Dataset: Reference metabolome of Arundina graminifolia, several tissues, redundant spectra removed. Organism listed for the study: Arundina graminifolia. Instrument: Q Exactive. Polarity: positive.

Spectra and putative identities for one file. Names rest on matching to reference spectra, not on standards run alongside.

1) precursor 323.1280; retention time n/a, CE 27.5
strong (>30%): 161.0600 [C10H9O2+] 203.0857 [C16H11+] 231.0807 [C17H11O+ loss of C3H8O3] 259.0757 [C18H11O2+ loss of C2H8O2] 291.1017 [C19H15O3+ loss of CH4O] 323.1280 [C20H19O4+ precursor]
medium (5-30%): 105.0704 [C8H9+] 133.0648 [C9H9O+] 137.0598 [C8H9O2+] 199.0756 [C13H11O2+] 202.0777 [C16H10+•] 219.0807 [C16H11O+] 220.0884 [C16H12O+•] 232.0882 247.0760 [C17H11O2+ loss of C3H8O2] 248.0833 [C17H12O2+•] 260.0835 [C18H12O2+•] 263.1071 [C18H15O2+ loss of C2H4O2] 276.0782 [C18H12O3+•] 277.0859 [C18H13O3+ loss of C2H6O] 292.1080 293.0810 [C18H13O4+ loss of C2H6]
Which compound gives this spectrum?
The ion is C20H19O4+. Confidence 1.00.

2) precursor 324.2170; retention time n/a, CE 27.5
strong (>30%): 86.0971 [C5H12N+] 151.1119 [C10H15O+]
medium (5-30%): 69.0707 [C5H9+] 81.0706 [C6H9+] 91.0549 [C7H7+] 93.0705 [C7H9+] 105.0704 [C8H9+] 109.0652 [C7H9O+] 132.1021 [C6H14NO2+] 133.1014 [C10H13+] 147.1170 [C11H15+] 260.2010 [C17H26NO+ loss of CH2O2 + H2O] 278.2117 [C17H28NO2+ loss of CH2O2] 306.2064 [C18H28NO3+ loss of H2O] 324.2172 [C18H30NO4+ precursor]
weak (<5%): 67.0550 [C5H7+] 79.0551 [C6H7+] 119.0859 [C9H11+] 128.1074 [C7H14NO+] 131.0856 [C10H11+] 175.1121 [C12H15O+] 193.1224 [C12H17O2+]
Which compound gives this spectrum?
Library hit: JA-L-Ile; C18H29NO4; [M+H]+; CCC=CCC1C(=O)CCC1CC(=O)NC(C(=O)O)C(C)CC. Stereochemistry is not determined. Compound class: Organic acids and derivatives / Carboxylic acids and derivatives.

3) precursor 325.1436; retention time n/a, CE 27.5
strong (>30%): 137.0599 [C8H9O2+] 175.0756 [C11H11O2+] 325.1430 [C20H21O4+ precursor]
medium (5-30%): 91.0548 [C7H7+] 103.0547 [C8H7+] 115.0547 [C9H7+] 117.0700 [C9H9+] 119.0861 [C9H11+] 122.0367 129.0703 [C10H9+] 131.0494 [C9H7O+] 132.0568 133.0286 [C8H5O2+] 141.0701 [C11H9+] 147.0805 [C10H11O+] 161.0603 [C10H9O2+] 163.0754 [C10H11O2+] 169.0649 [C12H9O+] 189.0910 [C12H13O2+] 201.0911 [C13H13O2+]
weak (<5%): 163.0391 [C9H7O3+] 293.1142
Which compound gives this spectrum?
The ion is C20H21O4+. Confidence 0.99.

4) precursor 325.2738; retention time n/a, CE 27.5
strong (>30%): 55.0552 [C4H7+] 67.0551 [C5H7+] 69.0708 [C5H9+] 81.0706 [C6H9+] 83.0862 [C6H11+] 95.0862 [C7H11+] 325.2745 [C20H37O3+ precursor]
medium (5-30%): 57.0344 [C3H5O+] 57.0708 [C4H9+] 71.0864 [C5H11+] 79.0550 [C6H7+] 93.0705 [C7H9+] 97.0654 [C6H9O+] 97.1018 [C7H13+] 107.0861 [C8H11+] 109.1017 [C8H13+] 111.1173 [C8H15+] 121.1016 [C9H13+] 123.1168 [C9H15+] 135.1171 [C10H15+] 149.1329 [C11H17+] 251.2374 [C17H31O+ loss of C3H6O2]
Annotation?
Likely formula C20H38O4 ([M+H-H2O]+, ion C20H37O3+). Likely class: Glycerolipids. Confidence 0.91.

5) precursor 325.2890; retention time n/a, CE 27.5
strong (>30%): 81.0706 [C6H9+] 95.0861 [C7H11+] 109.1016 [C8H13+] 325.2891 [C24H37+ precursor]
medium (5-30%): 67.0551 [C5H7+] 69.0707 [C5H9+] 93.0705 [C7H9+] 105.0704 [C8H9+] 107.0860 [C8H11+] 119.0859 [C9H11+] 121.1015 [C9H13+] 123.1172 [C9H15+] 133.1013 [C10H13+] 135.1171 [C10H15+] 145.1014 [C11H13+] 147.1169 [C11H15+] 149.1326 [C11H17+] 159.1170 [C12H15+] 173.1327 [C13H17+] 175.1484 [C13H19+] 187.1483 [C14H19+] 201.1639 [C15H21+]
Identity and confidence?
The ion is C24H37+. Confidence 0.94.

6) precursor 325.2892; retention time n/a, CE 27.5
strong (>30%): 325.2891 [C24H37+ precursor]
medium (5-30%): 67.0551 [C5H7+] 69.0707 [C5H9+] 81.0706 [C6H9+] 93.0705 [C7H9+] 95.0861 [C7H11+] 105.0704 [C8H9+] 107.0860 [C8H11+] 109.1016 [C8H13+] 119.0859 [C9H11+] 121.1015 [C9H13+] 123.1171 [C9H15+] 133.1014 [C10H13+] 135.1170 [C10H15+] 145.1012 [C11H13+] 147.1170 [C11H15+] 159.1170 [C12H15+] 173.1326 [C13H17+] 175.1481 [C13H19+] 187.1484 [C14H19+] 201.1638 [C15H21+] 215.1798 [C16H23+]
Identity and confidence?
The ion is C24H37+. Confidence 0.94.

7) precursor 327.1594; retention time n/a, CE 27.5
strong (>30%): 98.9847 133.0650 [C9H9O+] 137.0599 [C8H9O2+] 163.0756 [C10H11O2+]
medium (5-30%): 91.0549 [C7H7+] 103.0548 [C8H7+] 105.0704 [C8H9+] 121.0651 [C8H9O+] 122.0366 131.0494 [C9H7O+] 135.0807 [C9H11O+] 145.0648 [C10H9O+] 151.0755 [C9H11O2+] 174.9924 295.1328 [C19H19O3+ loss of CH4O] 327.1591 [C20H23O4+ precursor]
weak (<5%): 109.0653 175.0759 263.1065 [C18H15O2+ loss of C2H8O2] 277.0862 295.0968
Identity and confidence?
The ion is C20H23O4+. Confidence 1.00.
Possible structures (probability): 0.30 Secoisolariciresinol, COc1cc(CC(CO)C(CO)Cc2ccc(O)c(OC)c2)ccc1O as [M+H-2H2O]+; 0.05 CC=Cc1cc(OC)c2c(c1)C(C)C(c1ccc(O)c(OC)c1)O2 as [M+H]+; 0.65 other

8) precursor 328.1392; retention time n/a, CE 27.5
strong (>30%): 148.0758 [C9H10NO+]
medium (5-30%): 79.0549 [C6H7+] 93.0705 [C7H9+] 98.9847 103.0547 [C8H7+] 120.0811 [C8H10N+] 166.0864 [C9H12NO2+]
weak (<5%): 91.0549
Annotation?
Likely formula C15H21NO7 ([M+H]+, ion C15H22NO7+). Confidence 0.96.

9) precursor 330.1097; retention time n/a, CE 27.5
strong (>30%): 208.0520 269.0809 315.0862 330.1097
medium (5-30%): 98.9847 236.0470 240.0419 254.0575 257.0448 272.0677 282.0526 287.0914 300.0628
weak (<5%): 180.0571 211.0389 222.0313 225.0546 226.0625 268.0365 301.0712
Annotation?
Not annotated.

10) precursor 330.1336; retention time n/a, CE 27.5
strong (>30%): 225.0784 [C14H11NO2+•] 258.1126 [C15H16NO3+ loss of C3H4O2] 330.1336 [C18H20NO5+ precursor]
medium (5-30%): 98.9847 150.0915 [C9H12NO+] 224.0706 [C14H10NO2+] 240.1020 [C15H14NO2+ loss of C3H6O3]
weak (<5%): 197.0831 213.0917 [C14H13O2+] 286.1086 315.1104
Annotation?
Likely formula C18H19NO5 ([M+H]+, ion C18H20NO5+). Confidence 0.77.
Possible structures for C18H19NO5 [M+H]+ (probability): 0.14 COc1cccc2c3c(c(=O)n(COC(C)=O)c12)C=CC(C)(C)O3; 0.04 COC(=O)c1c(C)nc(C)c(C(=O)OC)c1-c1ccc(OC)cc1; 0.82 other

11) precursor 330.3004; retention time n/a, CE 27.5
strong (>30%): 74.0608 [C3H8NO+]
medium (5-30%): 56.0504 [C3H6N+] 60.0453 [C2H6NO+] 98.9847 330.3015 [C19H40NO3+ precursor]
weak (<5%): 282.2792
Best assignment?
The ion is C19H40NO3+. Confidence 0.99.

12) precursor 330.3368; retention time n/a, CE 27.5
strong (>30%): 330.3367 [C20H44NO2+ precursor]
medium (5-30%): 57.0708 [C4H9+] 70.0660 74.0609 88.0764 106.0867 312.3260 [C20H42NO+ loss of H2O]
weak (<5%): 56.0504 58.0659 60.0453 62.0608 71.0864 [C5H11+] 85.1019 [C6H13+] 86.0609 98.9846 102.0919 286.3106 [C18H40NO+ loss of C2H4O]
Identity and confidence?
The ion is C20H44NO2+. Confidence 1.00.

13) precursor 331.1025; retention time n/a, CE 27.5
strong (>30%): 109.0289 [C6H5O2+] 127.0393 [C6H7O3+]
medium (5-30%): 81.0342 [C5H5O+] 97.0290 [C5H5O2+] 98.9848 169.0499 [C8H9O4+]
weak (<5%): 53.0395 [C4H5+] 99.0445 139.0392
What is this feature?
The ion is C14H19O9+. Likely class: Carboxylic acids and derivatives. Confidence 1.00.
Possible structures for C14H20O10 [M+H-H2O]+ (probability): 0.18 CC(=O)OCC1OC(O)C(OC(C)=O)C(OC(C)=O)C1OC(C)=O; 0.82 other

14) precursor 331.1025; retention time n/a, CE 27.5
strong (>30%): 98.9848 109.0289 [C6H5O2+] 127.0393 [C6H7O3+]
medium (5-30%): 81.0343 [C5H5O+] 97.0290 [C5H5O2+] 169.0498 [C8H9O4+] 176.9894
weak (<5%): 53.0394 [C4H5+] 99.0445 [C5H7O2+]
Which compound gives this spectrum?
The ion is C14H19O9+. Likely class: Carboxylic acids and derivatives. Confidence 1.00.
Possible structures for C14H20O10 [M+H-H2O]+ (probability): 0.18 CC(=O)OCC1OC(O)C(OC(C)=O)C(OC(C)=O)C1OC(C)=O; 0.82 other

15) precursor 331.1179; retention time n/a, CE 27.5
strong (>30%): 98.9848 137.0600 [C8H9O2+] 161.0600 [C10H9O2+] 165.0702 [C13H9+] 181.0650 [C13H9O+] 193.0650 [C14H9O+] 210.0679 [C14H10O2+•] 221.0601 [C15H9O2+] 225.0913 [C15H13O2+] 253.0863 [C16H13O3+ loss of C2H6O3] 285.1124 [C17H17O4+ loss of CH2O2] 313.1074 [C18H17O5+ loss of H2O] 331.1178 [C18H19O6+ precursor]
medium (5-30%): 109.0652 [C7H9O+] 149.0602 [C9H9O2+] 153.0700 [C12H9+] 182.0728 [C13H10O+•] 194.0732 [C14H10O+•] 213.0914 [C14H13O2+] 238.0628 [C15H10O3+•] 281.0814 [C17H13O4+ loss of CH6O2] 301.1080 [C17H17O5+ loss of CH2O]
What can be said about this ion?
Likely formula C18H18O6 ([M+H]+, ion C18H19O6+). Confidence 0.94.
Possible structures for C18H18O6 [M+H]+ (probability): 0.34 Ficusal, COc1cc(C2Oc3c(OC)cc(C=O)cc3C2CO)ccc1O; 0.05 COc1cc(O)cc(C2Oc3c(OC)cc(C=O)cc3C2CO)c1; 0.05 3,4-bis(4-hydroxy-3-methoxyphenyl)oxolan-2-one, COc1cc(C2COC(=O)C2c2ccc(O)c(OC)c2)ccc1O; 0.56 other

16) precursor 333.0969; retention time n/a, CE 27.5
strong (>30%): 81.0342 [C5H5O+] 91.0549 [C7H7+] 109.0289 [C6H5O2+] 115.0546 [C9H7+] 117.0703 [C9H9+] 127.0393 [C6H7O3+] 161.0599 [C10H9O2+] 171.0442 [C11H7O2+]
medium (5-30%): 53.0396 [C4H5+] 69.0343 [C4H5O+] 71.0501 [C4H7O+] 83.0134 [C4H3O2+] 85.0291 [C4H5O2+] 99.0446 [C5H7O2+] 105.0704 [C8H9+] 133.0650 [C9H9O+] 137.0598 [C8H9O2+] 143.0493 [C10H7O+] 145.0497 [C6H9O4+] 145.0649 [C10H9O+] 167.0710 [C9H11O3+]
weak (<5%): 288.0995
What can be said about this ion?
Tentative composition C17H17O7+. Confidence 0.78.

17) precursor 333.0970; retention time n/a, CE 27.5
strong (>30%): 81.0342 [C5H5O+] 91.0549 [C7H7+] 109.0289 [C6H5O2+] 127.0393 [C6H7O3+] 161.0600 [C10H9O2+] 171.0442 [C11H7O2+]
medium (5-30%): 53.0395 [C4H5+] 69.0343 [C4H5O+] 85.0291 [C4H5O2+] 98.9848 99.0447 [C5H7O2+] 105.0701 [C8H9+] 115.0549 [C9H7+] 117.0703 [C9H9+] 137.0599 [C8H9O2+] 143.0493 [C10H7O+] 145.0650 [C10H9O+] 167.0705 [C9H11O3+] 171.0808 [C12H11O+] 199.0753 [C13H11O2+] 269.0817 [C16H13O4+ loss of CH2O2 + H2O] 333.0929
Which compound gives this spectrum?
Tentative composition C17H17O7+. Confidence 0.78.

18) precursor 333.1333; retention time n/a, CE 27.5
strong (>30%): 137.0599 [C8H9O2+] 167.0705 [C9H11O3+]
medium (5-30%): 69.9317 91.0547 [C7H7+] 98.9848 122.0365 123.0443 [C7H7O2+] 288.0994 [C16H16O5+•]
weak (<5%): 69.0343 78.0471 85.0292 [C4H5O2+] 94.0417 105.0704 227.0706 303.1228 [C17H19O5+ loss of CH2O]
What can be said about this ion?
The ion is C18H21O6+. Confidence 0.99.

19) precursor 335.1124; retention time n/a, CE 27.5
strong (>30%): 103.0547 [C8H7+] 131.0493 [C9H7O+]
weak (<5%): 81.0342 [C5H5O+] 109.0289
Which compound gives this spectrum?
The ion is C17H19O7+. Likely class: Cinnamic acids and derivatives. Confidence 0.99.

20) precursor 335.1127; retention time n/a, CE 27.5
strong (>30%): 103.0548 [C8H7+] 131.0494 [C9H7O+]
weak (<5%): 97.0290
Which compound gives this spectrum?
The ion is C17H19O7+. Likely class: Cinnamic acids and derivatives. Confidence 0.99.

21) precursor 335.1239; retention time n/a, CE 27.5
strong (>30%): 118.0655 [C8H8N+] 132.0810 [C9H10N+] 146.0602 [C9H8NO+] 188.0708 [C11H10NO2+]
medium (5-30%): 70.0660 [C4H8N+] 84.0815 [C5H10N+] 89.0241 [C3H5O3+] 131.0342 [C5H7O4+] 144.0810 [C10H10N+] 170.0601 [C11H8NO+] 204.0505 [C7H10NO6+] 289.1175 335.1249 [C16H19N2O6+ precursor]
weak (<5%): 72.0451 72.0815 86.0972 [C5H12N+] 100.0398 115.0544 117.0576 129.1024 143.0731
What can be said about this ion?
Likely formula C16H18N2O6 ([M+H]+, ion C16H19N2O6+). Likely class: Carboxylic acids and derivatives. Confidence 0.96.
Possible structures for C16H18N2O6 [M+H]+ (probability): 0.15 O=C(O)CCC(NC(Cc1c[nH]c2ccccc12)C(=O)O)C(=O)O; 0.08 O=C(CCC(O)C(=O)O)NC(Cc1c[nH]c2ccccc12)C(=O)O; 0.77 other

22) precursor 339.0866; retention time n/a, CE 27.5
strong (>30%): 191.0340 [C10H7O4+] 219.0289 [C11H7O5+]
medium (5-30%): 81.0342 [C5H5O+] 91.0548 [C7H7+] 95.0497 [C6H7O+] 109.0288 [C6H5O2+] 119.0494 [C8H7O+] 135.0442 [C8H7O2+] 145.0285 [C9H5O2+] 147.0442 [C9H7O2+] 163.0391 [C9H7O3+] 177.0186 [C9H5O4+] 177.0547 [C10H9O3+] 339.0864 [C19H15O6+ precursor]
weak (<5%): 79.0550 107.0496 [C7H7O+] 121.0287 123.0443 [C7H7O2+] 195.0290
What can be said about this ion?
Likely formula C19H14O6 ([M+H]+, ion C19H15O6+). Confidence 0.86.

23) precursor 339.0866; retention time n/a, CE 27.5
strong (>30%): 191.0341 [C10H7O4+] 219.0290 [C11H7O5+]
medium (5-30%): 91.0549 [C7H7+] 95.0498 [C6H7O+] 109.0289 [C6H5O2+] 135.0443 [C8H7O2+] 147.0442 [C9H7O2+] 163.0392 [C9H7O3+] 177.0186 [C9H5O4+] 177.0548 [C10H9O3+] 339.0865 [C19H15O6+ precursor]
weak (<5%): 79.0550 81.0342 [C5H5O+] 107.0497 [C7H7O+] 119.0496 [C8H7O+] 121.0288 123.0444 [C7H7O2+] 145.0285 [C9H5O2+] 195.0292
What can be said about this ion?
Likely formula C19H14O6 ([M+H]+, ion C19H15O6+). Confidence 0.86.

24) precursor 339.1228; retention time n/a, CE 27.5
strong (>30%): 177.0548 [C10H9O3+] 307.0963 [C19H15O4+ loss of CH4O] 321.1129 [C20H17O4+ loss of H2O] 339.1228 [C20H19O5+ precursor]
medium (5-30%): 137.0598 [C8H9O2+] 145.0284 [C9H5O2+] 161.0598 [C10H9O2+] 165.0548 [C9H9O3+] 218.0728 [C16H10O+•] 219.0806 [C16H11O+] 235.0754 [C16H11O2+] 247.0754 [C17H11O2+ loss of C3H8O3] 261.0911 [C18H13O2+ loss of C2H6O3] 263.0701 [C17H11O3+ loss of C3H8O2] 264.0779 [C17H12O3+•] 265.0861 [C17H13O3+ loss of C3H6O2] 275.0704 [C18H11O3+ loss of C2H8O2] 279.1018 [C18H15O3+ loss of C2H4O2] 289.0858 [C19H13O3+ loss of CH6O2] 293.1173 [C19H17O3+ loss of CH2O2] 306.0887 [C19H14O4+•] 311.1278 [C19H19O4+ loss of CO]
Which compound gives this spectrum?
The ion is C20H19O5+. Confidence 1.00.

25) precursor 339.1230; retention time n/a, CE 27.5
strong (>30%): 145.0286 [C9H5O2+] 177.0549 [C10H9O3+] 251.1069 [C17H15O2+ loss of C3H4O3] 264.0784 [C17H12O3+•] 279.1017 [C18H15O3+ loss of C2H4O2] 307.0965 [C19H15O4+ loss of CH4O] 311.1280 [C19H19O4+ loss of CO] 339.1230 [C20H19O5+ precursor]
medium (5-30%): 81.0342 [C5H5O+] 117.0341 [C8H5O+] 191.0855 [C15H11+] 218.0731 [C16H10O+•] 219.0806 [C16H11O+] 221.0600 [C15H9O2+] 229.0865 [C14H13O3+] 235.0754 [C16H11O2+] 236.0835 [C16H12O2+•] 247.0753 [C17H11O2+ loss of C3H8O3] 263.0709 [C17H11O3+ loss of C3H8O2] 265.0860 [C17H13O3+ loss of C3H6O2] 278.0932 308.1041
Which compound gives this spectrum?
The ion is C20H19O5+. Confidence 1.00.
